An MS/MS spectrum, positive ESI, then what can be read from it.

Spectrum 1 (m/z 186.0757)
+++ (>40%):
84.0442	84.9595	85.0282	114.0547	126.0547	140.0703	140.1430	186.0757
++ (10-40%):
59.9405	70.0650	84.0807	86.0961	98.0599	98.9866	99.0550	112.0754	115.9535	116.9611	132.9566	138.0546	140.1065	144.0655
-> The ion is C8H12NO4+. Retention 367 s.
Annotated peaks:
  m/z 186.0757 C8H12NO4+ (precursor)
  m/z 144.0655 C6H10NO3+ loss of C2H2O
  m/z 140.0703 C7H10NO2+ loss of CH2O2
  m/z 138.0546 C7H8NO2+ loss of CH4O2
  m/z 126.0547 C6H8NO2+ loss of C2H4O2
  m/z 114.0547 C5H8NO2+ loss of C3H4O2
  m/z 112.0754 C6H10NO+ loss of C2H2O3
  m/z 98.0599 C5H8NO+ loss of C3H4O3
  m/z 86.0961 C5H12N+ loss of C3O4
  m/z 85.0282 C4H5O2+
  m/z 84.0807 C5H10N+
  m/z 84.0442 C4H6NO+
  m/z 70.0650 C4H8N+

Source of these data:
Organism: Mus musculus
MS platform: Q Exactive
Stomach position: middle
Time: 12 days
Material: stomach tissue
Method: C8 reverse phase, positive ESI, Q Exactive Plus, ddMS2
Health: Chagas disease (infected)
Data set: Mice GIMap Stomach Positive
